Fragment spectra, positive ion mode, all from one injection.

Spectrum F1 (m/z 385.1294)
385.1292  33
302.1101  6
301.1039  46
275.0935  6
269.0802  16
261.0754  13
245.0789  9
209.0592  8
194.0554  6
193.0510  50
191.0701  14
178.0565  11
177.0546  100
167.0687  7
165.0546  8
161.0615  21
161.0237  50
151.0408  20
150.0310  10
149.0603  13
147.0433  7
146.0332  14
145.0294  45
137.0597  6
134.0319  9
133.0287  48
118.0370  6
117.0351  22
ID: C21H21O7+; most likely C21H20O7 as [M+H]+. No structure assigned. Class: Diarylheptanoids. Estimated probability 0.97. RT 3.7 min.
Candidates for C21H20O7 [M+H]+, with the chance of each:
COc1cc(C=CC(=O)CC(=O)C=Cc2cc(O)c(O)c(OC)c2)ccc1O: 0.14
something else: 0.86
Peak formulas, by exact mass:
385.1292 C21H21O7+ (precursor)
261.0754 C14H13O5+
209.0592 C14H9O2+
191.0701 C11H11O3+
177.0546 C10H9O3+
165.0546 C9H9O3+
161.0237 C9H5O3+
149.0603 C9H9O2+
147.0433 C9H7O2+
145.0294 C9H5O2+
137.0597 C8H9O2+
133.0287 C8H5O2+

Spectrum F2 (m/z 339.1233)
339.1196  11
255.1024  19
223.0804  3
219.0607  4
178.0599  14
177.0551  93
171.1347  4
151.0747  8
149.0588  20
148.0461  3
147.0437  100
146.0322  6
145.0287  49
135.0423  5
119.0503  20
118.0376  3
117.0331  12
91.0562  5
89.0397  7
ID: Demethoxycurcumin, COc1cc(C=CC(=O)CC(=O)C=Cc2ccc(O)cc2)ccc1O or a close isomer (C20H18O5, [M+H]+). Class: Diarylheptanoids. Estimated probability 0.98. RT 3.2 min.
Candidates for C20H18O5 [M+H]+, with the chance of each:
Demethoxycurcumin, COc1cc(C=CC(=O)CC(=O)C=Cc2ccc(O)cc2)ccc1O: 0.46
something else: 0.54
Peak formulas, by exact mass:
339.1196 C20H19O5+ (precursor)
255.1024 C16H15O3+ (loss of C4H4O2)
177.0551 C10H9O3+
151.0747 C9H11O2+
147.0437 C9H7O2+
145.0287 C9H5O2+
119.0503 C8H7O+
117.0331 C8H5O+
89.0397 C7H5+

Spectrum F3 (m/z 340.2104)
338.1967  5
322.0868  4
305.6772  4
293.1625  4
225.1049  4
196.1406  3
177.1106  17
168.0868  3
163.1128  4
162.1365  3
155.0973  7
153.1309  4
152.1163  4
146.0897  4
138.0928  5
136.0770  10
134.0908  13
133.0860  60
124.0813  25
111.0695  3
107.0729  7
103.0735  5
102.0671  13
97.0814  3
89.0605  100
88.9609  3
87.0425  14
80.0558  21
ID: Unknown. RT 2.7 min.

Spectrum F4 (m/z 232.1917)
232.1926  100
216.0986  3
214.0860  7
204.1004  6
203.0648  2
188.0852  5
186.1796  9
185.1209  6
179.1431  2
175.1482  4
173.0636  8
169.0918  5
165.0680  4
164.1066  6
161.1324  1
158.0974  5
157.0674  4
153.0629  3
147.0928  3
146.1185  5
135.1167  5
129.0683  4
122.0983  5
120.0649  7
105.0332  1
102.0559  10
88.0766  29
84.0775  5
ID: No confident match or formula. RT 2.8 min.

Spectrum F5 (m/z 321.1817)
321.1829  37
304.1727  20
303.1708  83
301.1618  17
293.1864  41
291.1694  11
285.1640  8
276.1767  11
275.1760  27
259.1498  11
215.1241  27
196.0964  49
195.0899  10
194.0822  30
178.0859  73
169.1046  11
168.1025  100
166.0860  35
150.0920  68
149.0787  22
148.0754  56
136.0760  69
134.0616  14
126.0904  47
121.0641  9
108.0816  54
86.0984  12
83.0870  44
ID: C17H25N2O4+; most likely C17H24N2O4 as [M+H]+. No structure assigned. Estimated probability 0.95. RT 2.8 min.
Peak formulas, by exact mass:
321.1829 C17H25N2O4+ (precursor)
303.1708 C17H23N2O3+ (loss of H2O)
293.1864 C16H25N2O3+ (loss of CO)
275.1760 C16H23N2O2+ (loss of CH2O2)
196.0964 C10H14NO3+
195.0899 C10H13NO3+•
194.0822 C10H12NO3+
178.0859 C10H12NO2+
168.1025 C9H14NO2+
166.0860 C9H12NO2+
150.0920 C9H12NO+
148.0754 C9H10NO+
136.0760 C8H10NO+
121.0641 C8H9O+
108.0816 C7H10N+

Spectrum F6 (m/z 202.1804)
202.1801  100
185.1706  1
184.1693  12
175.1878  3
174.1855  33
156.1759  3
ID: C11H24NO2+; most likely C11H23NO2 as [M+H]+. No structure assigned. Estimated probability 0.97. RT 3.2 min.
Candidates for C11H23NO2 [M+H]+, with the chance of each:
CCCCCCCCN(C=O)CCO (in silico): 0.18
something else: 0.82
Peak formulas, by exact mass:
202.1801 C11H24NO2+ (precursor)
184.1693 C11H22NO+ (loss of H2O)
174.1855 C10H24NO+ (loss of CO)
156.1759 C10H22N+ (loss of CH2O2)

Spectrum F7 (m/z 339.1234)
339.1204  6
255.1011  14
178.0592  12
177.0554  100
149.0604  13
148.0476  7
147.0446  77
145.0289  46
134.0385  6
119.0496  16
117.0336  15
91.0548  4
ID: Formula C20H18O5, ion [M+H]+. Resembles Demethoxycurcumin (COc1cc(C=CC(=O)CC(=O)C=Cc2ccc(O)cc2)ccc1O) but not peak for peak; possibly an isomer. Class: Phenylpropanoids and polyketides > Diarylheptanoids. RT 3.2 min.
Peak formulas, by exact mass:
339.1204 C20H19O5+ (precursor)
255.1011 C16H15O3+ (loss of C4H4O2)
177.0554 C10H9O3+
149.0604 C9H9O2+
147.0446 C9H7O2+
145.0289 C9H5O2+
119.0496 C8H7O+
117.0336 C8H5O+

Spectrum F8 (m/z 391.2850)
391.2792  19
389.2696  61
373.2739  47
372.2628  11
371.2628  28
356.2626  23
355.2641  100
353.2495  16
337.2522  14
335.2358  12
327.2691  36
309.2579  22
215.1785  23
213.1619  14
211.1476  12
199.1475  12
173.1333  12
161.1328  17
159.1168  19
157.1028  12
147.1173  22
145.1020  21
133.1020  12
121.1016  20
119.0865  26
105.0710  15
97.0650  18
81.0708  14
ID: Ion formula C24H39O4+; adduct and structure open. Class: Steroids and steroid derivatives. Estimated probability 1.00. RT 3.7 min.
Peak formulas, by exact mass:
373.2739 C24H37O3+ (loss of H2O)
355.2641 C24H35O2+ (loss of 2 H2O)
337.2522 C24H33O+ (loss of 3 H2O)
327.2691 C23H35O+ (loss of CH2O2 + H2O)
309.2579 C23H33+ (loss of CH6O4)
211.1476 C16H19+
199.1475 C15H19+
173.1333 C13H17+
161.1328 C12H17+
159.1168 C12H15+
147.1173 C11H15+
145.1020 C11H13+
133.1020 C10H13+
121.1016 C9H13+
119.0865 C9H11+
105.0710 C8H9+
97.0650 C6H9O+
81.0708 C6H9+

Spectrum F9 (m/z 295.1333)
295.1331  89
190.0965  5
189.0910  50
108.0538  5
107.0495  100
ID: Ion formula C19H19O3+; adduct and structure open. Estimated probability 0.97. RT 3.4 min.
Peak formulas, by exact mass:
295.1331 C19H19O3+ (precursor)
189.0910 C12H13O2+
107.0495 C7H7O+

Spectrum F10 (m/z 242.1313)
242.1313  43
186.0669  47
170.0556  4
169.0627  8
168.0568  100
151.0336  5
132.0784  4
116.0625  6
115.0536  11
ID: No annotation. RT 2.8 min.

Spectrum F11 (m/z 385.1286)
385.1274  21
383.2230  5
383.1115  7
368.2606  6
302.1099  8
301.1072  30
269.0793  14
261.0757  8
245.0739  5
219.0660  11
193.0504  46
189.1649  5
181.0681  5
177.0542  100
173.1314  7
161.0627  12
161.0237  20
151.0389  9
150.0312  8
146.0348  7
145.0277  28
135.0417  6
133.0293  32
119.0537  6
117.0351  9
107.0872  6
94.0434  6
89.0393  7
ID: C21H21O7+; most likely C21H20O7 as [M+H]+. No structure assigned. Class: Diarylheptanoids. Estimated probability 0.95. RT 3.7 min.
Candidates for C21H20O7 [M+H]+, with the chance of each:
COc1cc(C=CC(=O)CC(=O)C=Cc2cc(O)c(O)c(OC)c2)ccc1O: 0.14
something else: 0.86
Peak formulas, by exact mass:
385.1274 C21H21O7+ (precursor)
301.1072 C17H17O5+ (loss of C4H4O2)
261.0757 C14H13O5+
219.0660 C12H11O4+
193.0504 C10H9O4+
177.0542 C10H9O3+
161.0237 C9H5O3+
151.0389 C8H7O3+
145.0277 C9H5O2+
133.0293 C8H5O2+
89.0393 C7H5+

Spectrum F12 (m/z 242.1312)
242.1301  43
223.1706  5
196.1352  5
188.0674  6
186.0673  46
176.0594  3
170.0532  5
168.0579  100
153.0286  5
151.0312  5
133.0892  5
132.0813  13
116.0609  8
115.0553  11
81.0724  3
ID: Unassigned. RT 2.8 min.

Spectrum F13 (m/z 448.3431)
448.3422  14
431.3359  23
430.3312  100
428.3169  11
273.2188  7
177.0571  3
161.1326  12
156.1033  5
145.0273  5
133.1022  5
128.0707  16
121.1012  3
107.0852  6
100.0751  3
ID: Ion formula C27H46NO4+; adduct and structure open. Class: Steroids and steroid derivatives. Estimated probability 1.00. RT 3.1 min.
Peak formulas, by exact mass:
448.3422 C27H46NO4+ (precursor)
430.3312 C27H44NO3+ (loss of H2O)
161.1326 C12H17+
133.1022 C10H13+
128.0707 C6H10NO2+
107.0852 C8H11+

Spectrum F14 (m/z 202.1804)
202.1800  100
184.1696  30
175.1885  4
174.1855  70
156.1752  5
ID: Ion formula C11H24NO2+; adduct and structure open. Estimated probability 1.00. RT 3.3 min.
Peak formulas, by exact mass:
202.1800 C11H24NO2+ (precursor)
184.1696 C11H22NO+ (loss of H2O)
174.1855 C10H24NO+ (loss of CO)
156.1752 C10H22N+ (loss of CH2O2)

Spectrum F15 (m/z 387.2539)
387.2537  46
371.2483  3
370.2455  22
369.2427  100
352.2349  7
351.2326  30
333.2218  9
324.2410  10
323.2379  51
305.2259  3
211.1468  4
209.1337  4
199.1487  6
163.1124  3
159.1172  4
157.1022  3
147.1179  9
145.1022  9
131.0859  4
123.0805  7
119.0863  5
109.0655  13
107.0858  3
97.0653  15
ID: Ion formula C24H35O4+; adduct and structure open. Class: Steroids and steroid derivatives. Estimated probability 1.00. RT 3.5 min.
Peak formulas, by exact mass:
387.2537 C24H35O4+ (precursor)
369.2427 C24H33O3+ (loss of H2O)
351.2326 C24H31O2+ (loss of 2 H2O)
333.2218 C24H29O+ (loss of 3 H2O)
323.2379 C23H31O+ (loss of CH2O2 + H2O)
209.1337 C16H17+
199.1487 C15H19+
159.1172 C12H15+
147.1179 C11H15+
145.1022 C11H13+
131.0859 C10H11+
123.0805 C8H11O+
119.0863 C9H11+
109.0655 C7H9O+
97.0653 C6H9O+

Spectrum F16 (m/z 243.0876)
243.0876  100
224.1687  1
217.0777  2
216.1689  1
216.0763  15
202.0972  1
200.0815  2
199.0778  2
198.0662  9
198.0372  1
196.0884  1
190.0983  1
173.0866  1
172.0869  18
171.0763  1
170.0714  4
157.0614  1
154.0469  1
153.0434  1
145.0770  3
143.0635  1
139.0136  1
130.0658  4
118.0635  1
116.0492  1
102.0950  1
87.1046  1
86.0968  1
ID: Best structure, with high confidence: lumichrome, Cc1cc2nc3[nH]c(=O)[nH]c(=O)c3nc2cc1C (C12H10N4O2, [M+H]+). Class: Pteridines and derivatives. Estimated probability 0.90. RT 2.7 min.
Candidates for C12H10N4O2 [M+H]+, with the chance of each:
lumichrome, Cc1cc2nc3[nH]c(=O)[nH]c(=O)c3nc2cc1C: 0.90
something else: 0.10
Peak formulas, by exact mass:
243.0876 C12H11N4O2+ (precursor)
216.0763 C11H10N3O2+ (loss of HCN)
200.0815 C11H10N3O+ (loss of HNCO)
198.0662 C11H8N3O+ (loss of CH3NO)
172.0869 C10H10N3+ (loss of C2HNO2)
170.0714 C10H8N3+ (loss of C2H3NO2)
145.0770 C9H9N2+ (loss of C3H2N2O2)
130.0658 C9H8N+
116.0492 C8H6N+

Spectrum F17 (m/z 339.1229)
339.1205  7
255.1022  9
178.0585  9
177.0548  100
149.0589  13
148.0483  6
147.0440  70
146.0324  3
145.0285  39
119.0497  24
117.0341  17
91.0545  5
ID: Tentative: Demethoxycurcumin (C20H18O5, [M+H]+), COc1cc(C=CC(=O)CC(=O)C=Cc2ccc(O)cc2)ccc1O, or a close isomer. Compound class: Diarylheptanoids. RT 3.2 min.
Peak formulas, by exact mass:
339.1205 C20H19O5+ (precursor)
255.1022 C16H15O3+ (loss of C4H4O2)
177.0548 C10H9O3+
147.0440 C9H7O2+
145.0285 C9H5O2+
119.0497 C8H7O+
117.0341 C8H5O+
91.0545 C7H7+

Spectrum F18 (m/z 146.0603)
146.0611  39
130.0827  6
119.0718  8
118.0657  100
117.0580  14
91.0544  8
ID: Ion formula C9H8NO+; adduct and structure open. Estimated probability 1.00. RT 2.7 min.
Peak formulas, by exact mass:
146.0611 C9H8NO+ (precursor)
118.0657 C8H8N+ (loss of CO)
117.0580 C8H7N+•
91.0544 C7H7+ (loss of C2HNO)

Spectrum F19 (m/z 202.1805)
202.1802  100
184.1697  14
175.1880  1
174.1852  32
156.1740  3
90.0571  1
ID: Ion formula C11H24NO2+; adduct and structure open. Estimated probability 1.00. RT 3.3 min.
Peak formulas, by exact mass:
202.1802 C11H24NO2+ (precursor)
184.1697 C11H22NO+ (loss of H2O)
174.1852 C10H24NO+ (loss of CO)
156.1740 C10H22N+ (loss of CH2O2)

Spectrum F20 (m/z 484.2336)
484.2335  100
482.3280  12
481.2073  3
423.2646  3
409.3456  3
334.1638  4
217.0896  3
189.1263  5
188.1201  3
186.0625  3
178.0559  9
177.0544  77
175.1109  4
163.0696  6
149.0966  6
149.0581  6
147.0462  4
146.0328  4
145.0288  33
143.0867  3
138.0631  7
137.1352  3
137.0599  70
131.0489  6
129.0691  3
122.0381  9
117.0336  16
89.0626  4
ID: Ion formula C27H34NO7+; adduct and structure open. Estimated probability 0.91. RT 3.6 min.
Peak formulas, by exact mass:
484.2335 C27H34NO7+ (precursor)
177.0544 C10H9O3+
149.0966 C10H13O+
145.0288 C9H5O2+
143.0867 C11H11+
137.0599 C8H9O2+
131.0489 C9H7O+
117.0336 C8H5O+

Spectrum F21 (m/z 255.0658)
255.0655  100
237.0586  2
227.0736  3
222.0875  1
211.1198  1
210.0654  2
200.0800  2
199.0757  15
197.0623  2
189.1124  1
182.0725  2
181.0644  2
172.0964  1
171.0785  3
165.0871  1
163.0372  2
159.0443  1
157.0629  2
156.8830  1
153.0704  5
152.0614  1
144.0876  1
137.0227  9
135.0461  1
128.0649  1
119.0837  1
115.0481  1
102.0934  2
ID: Ion formula C15H11O4+; adduct and structure open. Estimated probability 0.99. RT 2.9 min.
Candidates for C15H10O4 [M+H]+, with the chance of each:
Daidzein, O=c1c(-c2ccc(O)cc2)coc2cc(O)ccc12: 0.30
Hispidol, O=C1C(=Cc2ccc(O)cc2)Oc2cc(O)ccc21: 0.22
O=C1C(=Cc2cccc(O)c2)Oc2ccc(O)cc21: 0.03
something else: 0.45
Peak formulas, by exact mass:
255.0655 C15H11O4+ (precursor)
199.0757 C13H11O2+ (loss of C2O2)
182.0725 C13H10O+•
181.0644 C13H9O+ (loss of C2H2O3)
159.0443 C10H7O2+ (loss of C5H4O2)
153.0704 C12H9+
137.0227 C7H5O3+

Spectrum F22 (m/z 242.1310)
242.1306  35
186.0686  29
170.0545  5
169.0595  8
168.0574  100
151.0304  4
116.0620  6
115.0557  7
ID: Best structure, with high confidence: threo-Dihydrobupropion, CC(NC(C)(C)C)C(O)c1cccc(Cl)c1 (C13H20ClNO, [M+H]+). Class: Benzene and substituted derivatives. Estimated probability 0.96. RT 2.8 min.
Candidates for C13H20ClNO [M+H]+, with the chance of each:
threo-Dihydrobupropion, CC(NC(C)(C)C)C(O)c1cccc(Cl)c1: 0.96
something else: 0.04
Peak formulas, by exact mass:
242.1306 C13H21ClNO+ (precursor)
186.0686 C9H13ClNO+ (loss of C4H8)
168.0574 C9H11ClN+ (loss of C4H10O)

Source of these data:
Species: Homo sapiens
Acquired on: maXis
Sample: material: feces (swab extract); method: RP C18 LC-MS/MS positive, maXis qTOF; extract: 90% ethanol
Data set: AMG 500 antibiotics 09222016
